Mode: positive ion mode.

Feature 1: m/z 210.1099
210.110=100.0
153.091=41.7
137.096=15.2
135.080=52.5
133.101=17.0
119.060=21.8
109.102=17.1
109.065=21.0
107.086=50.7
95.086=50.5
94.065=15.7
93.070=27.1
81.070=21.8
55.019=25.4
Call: The ion is C9H17NNaO3+. This ion alone may not settle the call. Estimated probability 0.96. Retention 2.3 min.
Annotated peaks: 210.110 C9H17NNaO3+ precursor | 153.091 C9H13O2+ loss of H4NNaO | 137.096 C9H13O+ loss of H4NNaO2 | 135.080 C9H11O+ loss of H6NNaO2 | 109.102 C8H13+ | 109.065 C7H9O+ | 107.086 C8H11+ | 95.086 C7H11+ | 94.065 C6H8N+ | 93.070 C7H9+ | 81.070 C6H9+ | 55.019 C3H3O+

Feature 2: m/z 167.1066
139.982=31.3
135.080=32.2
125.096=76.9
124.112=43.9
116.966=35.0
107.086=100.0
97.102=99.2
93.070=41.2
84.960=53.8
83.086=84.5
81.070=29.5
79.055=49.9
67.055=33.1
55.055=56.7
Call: The ion is C10H15O2+. Estimated probability 0.99. Retention 2.3 min.
Annotated peaks: 135.080 C9H11O+ loss of CH4O | 125.096 C8H13O+ loss of C2H2O | 107.086 C8H11+ loss of C2H4O2 | 97.102 C7H13+ loss of C3H2O2 | 93.070 C7H9+ loss of C3H6O2 | 83.086 C6H11+ loss of C4H4O2 | 81.070 C6H9+ loss of C4H6O2 | 79.055 C6H7+ loss of C4H8O2 | 67.055 C5H7+ | 55.055 C4H7+

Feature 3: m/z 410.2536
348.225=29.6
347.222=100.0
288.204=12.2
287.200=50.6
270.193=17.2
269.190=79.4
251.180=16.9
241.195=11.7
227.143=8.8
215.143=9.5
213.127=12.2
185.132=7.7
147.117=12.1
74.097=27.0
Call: The ion is C22H36NO6+. Estimated probability 0.99. Retention 2.3 min.
Annotated peaks: 347.222 C21H31O4+ loss of CH5NO2 | 287.200 C19H27O2+ | 269.190 C19H25O+ | 251.180 C19H23+ | 241.195 C18H25+ | 215.143 C15H19O+ | 213.127 C15H17O+ | 185.132 C14H17+

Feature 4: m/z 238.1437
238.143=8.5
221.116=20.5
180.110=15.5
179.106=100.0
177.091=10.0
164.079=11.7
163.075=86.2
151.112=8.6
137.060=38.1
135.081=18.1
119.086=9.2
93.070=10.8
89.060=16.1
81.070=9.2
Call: Likely formula C13H16O3 ([M+NH4]+, ion C13H20NO3+). Estimated probability 0.92. Retention 2.4 min.
Annotated peaks: 238.143 C13H20NO3+ precursor | 179.106 C11H15O2+ loss of C2H5NO | 177.091 C11H13O2+ loss of C2H7NO | 163.075 C10H11O2+ loss of C3H9NO | 151.112 C10H15O+ loss of C3H5NO2 | 137.060 C8H9O2+ | 135.081 C9H11O+ | 119.086 C9H11+ | 93.070 C7H9+ | 81.070 C6H9+
Candidates for C13H16O3 [M+NH4]+, with the chance of each: CC(=O)C=CC12OC1(C)C=CC(=O)C2(C)C (0.07) | 2,3,5-trimethyl-6-(3-oxobutyl)cyclohexa-2,5-diene-1,4-dione, CC(=O)CCC1=C(C)C(=O)C(C)=C(C)C1=O (0.03) | other (0.90)

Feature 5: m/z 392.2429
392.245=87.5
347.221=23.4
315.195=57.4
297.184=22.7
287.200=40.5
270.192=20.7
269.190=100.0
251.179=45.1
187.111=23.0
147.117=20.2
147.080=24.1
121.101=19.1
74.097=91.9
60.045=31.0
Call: The ion is C22H34NO5+. Likely class: Prenol lipids. Estimated probability 1.00. Retention 2.4 min.
Annotated peaks: 392.245 C22H34NO5+ precursor | 347.221 C21H31O4+ loss of CH3NO | 269.190 C19H25O+ | 251.179 C19H23+ | 187.111 C13H15O+ | 147.080 C10H11O+

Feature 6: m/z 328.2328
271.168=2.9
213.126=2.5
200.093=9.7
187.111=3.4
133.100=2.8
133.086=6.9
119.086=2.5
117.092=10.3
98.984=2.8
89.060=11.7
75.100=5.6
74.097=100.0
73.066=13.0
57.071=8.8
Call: The ion is C14H34NO7+. Likely class: Organooxygen compounds. Estimated probability 0.99. Retention 2.4 min.
Annotated peaks: 117.092 C6H13O2+ | 89.060 C4H9O2+ | 73.066 C4H9O+ | 57.071 C4H9+

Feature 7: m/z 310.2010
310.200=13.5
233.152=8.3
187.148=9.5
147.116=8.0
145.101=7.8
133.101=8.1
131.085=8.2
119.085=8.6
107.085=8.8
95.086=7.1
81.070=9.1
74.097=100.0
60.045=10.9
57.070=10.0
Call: The ion is C17H28NO4+. Estimated probability 1.00. Retention 2.4 min.
Annotated peaks: 310.200 C17H28NO4+ precursor | 187.148 C14H19+ | 119.085 C9H11+ | 107.085 C8H11+ | 95.086 C7H11+ | 81.070 C6H9+ | 57.070 C4H9+

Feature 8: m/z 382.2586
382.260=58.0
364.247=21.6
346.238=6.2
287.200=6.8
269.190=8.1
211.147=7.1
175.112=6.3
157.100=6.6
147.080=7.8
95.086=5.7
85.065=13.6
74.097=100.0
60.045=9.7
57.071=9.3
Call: The ion is C21H36NO5+. Estimated probability 0.97. Retention 2.5 min.
Annotated peaks: 382.260 C21H36NO5+ precursor | 346.238 C21H32NO3+ loss of 2 H2O | 269.190 C19H25O+ | 175.112 C12H15O+ | 157.100 C12H13+ | 147.080 C10H11O+ | 95.086 C7H11+ | 85.065 C5H9O+ | 74.097 C4H12N+ | 60.045 C2H6NO+ | 57.071 C4H9+

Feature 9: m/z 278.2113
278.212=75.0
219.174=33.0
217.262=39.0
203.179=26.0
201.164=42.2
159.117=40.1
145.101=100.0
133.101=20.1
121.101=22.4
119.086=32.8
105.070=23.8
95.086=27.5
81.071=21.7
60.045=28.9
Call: The ion is C17H28NO2+. Estimated probability 0.95. Retention 2.5 min.
Annotated peaks: 278.212 C17H28NO2+ precursor | 203.179 C15H23+ loss of C2H5NO2 | 201.164 C15H21+ loss of C2H7NO2 | 119.086 C9H11+ | 105.070 C8H9+ | 95.086 C7H11+ | 81.071 C6H9+ | 60.045 C2H6NO+

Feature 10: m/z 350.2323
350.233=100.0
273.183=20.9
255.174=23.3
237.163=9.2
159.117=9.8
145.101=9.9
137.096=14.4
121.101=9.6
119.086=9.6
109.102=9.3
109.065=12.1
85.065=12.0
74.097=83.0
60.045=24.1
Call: The ion is C20H32NO4+. Estimated probability 1.00. Retention 2.6 min.
Annotated peaks: 350.233 C20H32NO4+ precursor | 255.174 C18H23O+ loss of C2H9NO3 | 237.163 C18H21+ | 137.096 C9H13O+ | 119.086 C9H11+ | 109.102 C8H13+ | 109.065 C7H9O+ | 85.065 C5H9O+

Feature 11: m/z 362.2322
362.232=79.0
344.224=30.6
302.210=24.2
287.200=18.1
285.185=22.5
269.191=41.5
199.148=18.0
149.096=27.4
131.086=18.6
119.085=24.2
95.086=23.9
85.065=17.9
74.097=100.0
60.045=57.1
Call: The ion is C21H32NO4+. Estimated probability 0.99. Retention 2.6 min.
Annotated peaks: 362.232 C21H32NO4+ precursor | 285.185 C19H25O2+ loss of C2H7NO2 | 269.191 C19H25O+ loss of C2H7NO3 | 199.148 C15H19+ | 119.085 C9H11+ | 95.086 C7H11+ | 85.065 C5H9O+ | 74.097 C4H12N+ | 60.045 C2H6NO+

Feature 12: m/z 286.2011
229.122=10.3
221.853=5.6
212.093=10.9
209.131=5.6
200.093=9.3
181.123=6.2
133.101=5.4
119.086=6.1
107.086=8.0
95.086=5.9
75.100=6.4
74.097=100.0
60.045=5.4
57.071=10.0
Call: The ion is C15H28NO4+. Estimated probability 1.00. Retention 2.6 min.
Annotated peaks: 200.093 C9H14NO4+ loss of C6H14 | 181.123 C11H17O2+ | 119.086 C9H11+ | 107.086 C8H11+ | 95.086 C7H11+ | 57.071 C4H9+

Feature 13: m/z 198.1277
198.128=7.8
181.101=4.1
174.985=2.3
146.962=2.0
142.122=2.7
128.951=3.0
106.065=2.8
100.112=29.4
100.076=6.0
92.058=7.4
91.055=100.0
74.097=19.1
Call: The ion is C14H16N+. Estimated probability 1.00. Retention 2.6 min.
Annotated peaks: 198.128 C14H16N+ precursor | 181.101 C14H13+ loss of NH3 | 91.055 C7H7+

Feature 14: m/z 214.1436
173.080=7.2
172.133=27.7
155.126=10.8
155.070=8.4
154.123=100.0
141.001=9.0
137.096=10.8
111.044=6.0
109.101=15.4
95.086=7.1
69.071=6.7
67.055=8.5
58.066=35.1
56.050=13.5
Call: The ion is C11H20NO3+. Estimated probability 0.99. Retention 2.6 min.
Annotated peaks: 172.133 C9H18NO2+ loss of C2H2O | 155.070 C8H11O3+ loss of C3H9N | 154.123 C9H16NO+ loss of C2H4O2 | 137.096 C9H13O+ loss of C2H7NO2 | 111.044 C6H7O2+ | 109.101 C8H13+ | 95.086 C7H11+ | 69.071 C5H9+ | 67.055 C5H7+ | 58.066 C3H8N+ | 56.050 C3H6N+

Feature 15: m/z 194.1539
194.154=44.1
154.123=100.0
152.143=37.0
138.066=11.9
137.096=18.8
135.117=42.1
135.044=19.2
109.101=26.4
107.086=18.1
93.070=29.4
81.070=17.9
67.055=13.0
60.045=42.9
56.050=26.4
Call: The ion is C12H20NO+. Estimated probability 0.99. Retention 2.7 min.
Annotated peaks: 194.154 C12H20NO+ precursor | 154.123 C9H16NO+ loss of C3H4 | 152.143 C10H18N+ loss of C2H2O | 137.096 C9H13O+ loss of C3H7N | 109.101 C8H13+ loss of C4H7NO | 107.086 C8H11+ loss of C4H9NO | 93.070 C7H9+ | 81.070 C6H9+ | 67.055 C5H7+ | 60.045 C2H6NO+ | 56.050 C3H6N+

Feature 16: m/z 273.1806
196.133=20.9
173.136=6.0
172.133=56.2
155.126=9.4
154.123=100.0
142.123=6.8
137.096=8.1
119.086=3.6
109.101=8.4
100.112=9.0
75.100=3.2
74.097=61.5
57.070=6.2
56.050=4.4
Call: The ion is C13H25N2O4+. Estimated probability 0.99. Retention 2.7 min.
Annotated peaks: 196.133 C11H18NO2+ loss of C2H7NO2 | 172.133 C9H18NO2+ | 154.123 C9H16NO+ | 142.123 C8H16NO+ | 137.096 C9H13O+ | 109.101 C8H13+ | 100.112 C6H14N+ | 74.097 C4H12N+ | 57.070 C4H9+ | 56.050 C3H6N+

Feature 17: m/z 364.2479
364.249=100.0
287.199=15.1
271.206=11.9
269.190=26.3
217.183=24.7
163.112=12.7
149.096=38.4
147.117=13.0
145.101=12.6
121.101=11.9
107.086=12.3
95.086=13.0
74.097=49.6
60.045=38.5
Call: The ion is C21H34NO4+. Estimated probability 1.00. Retention 2.7 min.
Annotated peaks: 364.249 C21H34NO4+ precursor | 271.206 C19H27O+ loss of C2H7NO3 | 269.190 C19H25O+ loss of C2H9NO3 | 217.183 C15H23N+• | 163.112 C11H15O+ | 107.086 C8H11+ | 95.086 C7H11+

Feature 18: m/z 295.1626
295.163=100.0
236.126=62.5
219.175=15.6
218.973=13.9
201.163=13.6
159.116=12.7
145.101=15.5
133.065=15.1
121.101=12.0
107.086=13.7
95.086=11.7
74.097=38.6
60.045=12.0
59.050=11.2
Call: The ion is C13H24N2NaO4+. This ion alone may not settle the call. Estimated probability 0.95. Retention 2.7 min.
Annotated peaks: 295.163 C13H24N2NaO4+ precursor | 236.126 C11H19NNaO3+ loss of C2H5NO | 133.065 C9H9O+ | 107.086 C8H11+ | 95.086 C7H11+ | 74.097 C4H12N+ | 60.045 C2H6NO+ | 59.050 C3H7O+

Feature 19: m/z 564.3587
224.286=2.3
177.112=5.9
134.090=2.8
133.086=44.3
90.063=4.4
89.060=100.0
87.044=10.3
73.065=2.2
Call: [M+NH4]+ of C24H50O13. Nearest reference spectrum dodecaethylene glycol, OCCOCCOCCOCCOCCOCCOCCOCCOCCOCCOCCOCCO; the fit is partial, so an isomer is as likely. Compound class: Organic oxygen compounds > Organooxygen compounds. Retention 2.7 min.
Annotated peaks: 177.112 C8H17O4+ | 89.060 C4H9O2+ | 87.044 C4H7O2+ | 73.065 C4H9O+

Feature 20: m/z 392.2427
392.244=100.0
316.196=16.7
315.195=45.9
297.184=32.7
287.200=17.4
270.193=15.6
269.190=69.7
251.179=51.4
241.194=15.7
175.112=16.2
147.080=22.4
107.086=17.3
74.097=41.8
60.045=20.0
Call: The ion is C22H34NO5+. Likely class: Prenol lipids. Estimated probability 1.00. Retention 2.7 min.
Annotated peaks: 392.244 C22H34NO5+ precursor | 287.200 C19H27O2+ | 269.190 C19H25O+ | 251.179 C19H23+ | 175.112 C12H15O+ | 147.080 C10H11O+ | 107.086 C8H11+

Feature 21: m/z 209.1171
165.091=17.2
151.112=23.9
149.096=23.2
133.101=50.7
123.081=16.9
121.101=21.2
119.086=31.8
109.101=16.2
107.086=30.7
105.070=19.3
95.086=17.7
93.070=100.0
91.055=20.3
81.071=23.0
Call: The ion is C12H17O3+. Estimated probability 0.98. Retention 2.8 min.
Annotated peaks: 165.091 C10H13O2+ loss of C2H4O | 151.112 C10H15O+ loss of C2H2O2 | 123.081 C8H11O+ loss of C4H6O2 | 119.086 C9H11+ loss of C3H6O3 | 109.101 C8H13+ | 107.086 C8H11+ | 105.070 C8H9+ | 95.086 C7H11+ | 93.070 C7H9+ | 91.055 C7H7+ | 81.071 C6H9+

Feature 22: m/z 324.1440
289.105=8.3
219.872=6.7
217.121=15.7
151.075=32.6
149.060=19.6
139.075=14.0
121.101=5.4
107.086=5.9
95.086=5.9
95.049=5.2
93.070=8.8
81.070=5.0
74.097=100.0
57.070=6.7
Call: The ion is C16H22NO6+. Estimated probability 0.99. Retention 2.8 min.
Annotated peaks: 151.075 C9H11O2+ | 149.060 C9H9O2+ | 139.075 C8H11O2+ | 107.086 C8H11+ | 95.086 C7H11+ | 95.049 C6H7O+ | 93.070 C7H9+ | 81.070 C6H9+ | 57.070 C4H9+

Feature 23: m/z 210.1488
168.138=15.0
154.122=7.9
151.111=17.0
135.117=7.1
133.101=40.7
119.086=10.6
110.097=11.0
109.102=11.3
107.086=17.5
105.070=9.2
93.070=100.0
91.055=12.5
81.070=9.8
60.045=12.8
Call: The ion is C12H20NO2+. Estimated probability 0.96. Retention 2.9 min.
Annotated peaks: 168.138 C10H18NO+ loss of C2H2O | 154.122 C9H16NO+ loss of C3H4O | 151.111 C10H15O+ loss of C2H5NO | 119.086 C9H11+ loss of C3H9NO2 | 110.097 C7H12N+ | 109.102 C8H13+ | 107.086 C8H11+ | 105.070 C8H9+ | 93.070 C7H9+ | 91.055 C7H7+ | 81.070 C6H9+ | 60.045 C2H6NO+

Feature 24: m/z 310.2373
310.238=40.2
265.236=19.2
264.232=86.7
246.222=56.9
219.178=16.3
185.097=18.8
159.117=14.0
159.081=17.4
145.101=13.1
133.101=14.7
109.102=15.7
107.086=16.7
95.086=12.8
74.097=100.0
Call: The ion is C18H32NO3+. Estimated probability 0.97. Retention 2.9 min.
Annotated peaks: 310.238 C18H32NO3+ precursor | 264.232 C17H30NO+ loss of CH2O2 | 246.222 C17H28N+ loss of CH2O2 + H2O | 159.081 C11H11O+ | 109.102 C8H13+ | 107.086 C8H11+ | 95.086 C7H11+ | 74.097 C4H12N+

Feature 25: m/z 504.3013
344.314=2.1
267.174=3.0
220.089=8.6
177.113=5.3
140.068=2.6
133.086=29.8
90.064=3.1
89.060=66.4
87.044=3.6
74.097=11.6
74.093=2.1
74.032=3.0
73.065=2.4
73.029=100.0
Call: Likely formula C21H42O12 ([M+NH4]+, ion C21H46NO12+). Likely class: Carboxylic acids and derivatives. Estimated probability 0.92. Retention 2.9 min.
Annotated peaks: 177.113 C8H17O4+ | 89.060 C4H9O2+ | 73.029 C3H5O2+

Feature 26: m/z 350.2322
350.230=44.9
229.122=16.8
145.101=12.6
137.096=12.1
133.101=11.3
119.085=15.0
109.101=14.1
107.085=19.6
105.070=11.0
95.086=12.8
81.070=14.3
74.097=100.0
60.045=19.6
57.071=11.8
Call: The ion is C20H32NO4+. Estimated probability 1.00. Retention 2.9 min.
Annotated peaks: 350.230 C20H32NO4+ precursor | 137.096 C9H13O+ | 119.085 C9H11+ | 109.101 C8H13+ | 107.085 C8H11+ | 105.070 C8H9+ | 95.086 C7H11+ | 81.070 C6H9+ | 57.071 C4H9+

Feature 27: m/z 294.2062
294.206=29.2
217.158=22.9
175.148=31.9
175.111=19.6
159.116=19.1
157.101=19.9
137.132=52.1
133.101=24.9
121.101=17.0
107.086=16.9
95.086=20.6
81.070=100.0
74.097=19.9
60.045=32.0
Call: The ion is C17H28NO3+. Estimated probability 0.98. Retention 2.9 min.
Annotated peaks: 294.206 C17H28NO3+ precursor | 217.158 C15H21O+ loss of C2H7NO2 | 175.148 C13H19+ | 175.111 C12H15O+ | 157.101 C12H13+ | 137.132 C10H17+ | 107.086 C8H11+ | 95.086 C7H11+ | 81.070 C6H9+

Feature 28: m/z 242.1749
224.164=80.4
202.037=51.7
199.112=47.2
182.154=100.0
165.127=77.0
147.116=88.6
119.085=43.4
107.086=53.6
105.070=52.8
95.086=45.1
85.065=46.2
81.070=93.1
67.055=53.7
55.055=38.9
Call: The ion is C13H24NO3+. Estimated probability 0.95. Retention 2.9 min.
Annotated peaks: 224.164 C13H22NO2+ loss of H2O | 182.154 C11H20NO+ loss of C2H4O2 | 165.127 C11H17O+ loss of C2H7NO2 | 119.085 C9H11+ | 107.086 C8H11+ | 105.070 C8H9+ | 95.086 C7H11+ | 85.065 C5H9O+ | 81.070 C6H9+ | 67.055 C5H7+ | 55.055 C4H7+

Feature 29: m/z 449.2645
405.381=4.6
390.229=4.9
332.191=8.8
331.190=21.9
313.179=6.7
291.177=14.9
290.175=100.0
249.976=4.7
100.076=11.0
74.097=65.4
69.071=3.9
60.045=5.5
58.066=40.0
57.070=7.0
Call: The ion is C24H37N2O6+. This ion alone may not settle the call. Estimated probability 0.94. Retention 2.9 min.
Annotated peaks: 390.229 C22H32NO5+ loss of C2H5NO | 331.190 C20H27O4+ | 290.175 C17H24NO3+ | 100.076 C5H10NO+ | 74.097 C4H12N+ | 60.045 C2H6NO+ | 58.066 C3H8N+ | 57.070 C4H9+

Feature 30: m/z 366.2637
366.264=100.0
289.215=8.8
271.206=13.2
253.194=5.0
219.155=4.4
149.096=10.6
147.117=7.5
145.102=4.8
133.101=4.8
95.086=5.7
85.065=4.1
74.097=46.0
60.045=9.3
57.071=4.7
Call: The ion is C21H36NO4+. Estimated probability 0.99. Retention 3.0 min.
Annotated peaks: 366.264 C21H36NO4+ precursor | 271.206 C19H27O+ loss of C2H9NO3 | 95.086 C7H11+ | 85.065 C5H9O+ | 57.071 C4H9+

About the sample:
Source given for the study: environmental samples
Instrument: Q Exactive HF
Preparation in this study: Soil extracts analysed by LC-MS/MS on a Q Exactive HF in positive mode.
Material: forest soil
Setting: forest
Method: positive mode LC-MS/MS, Q Exactive HF
Study: Tuebingen Forest Soil Meta-Metabolome
Tags: Soil, Meta-Metabolome
Repository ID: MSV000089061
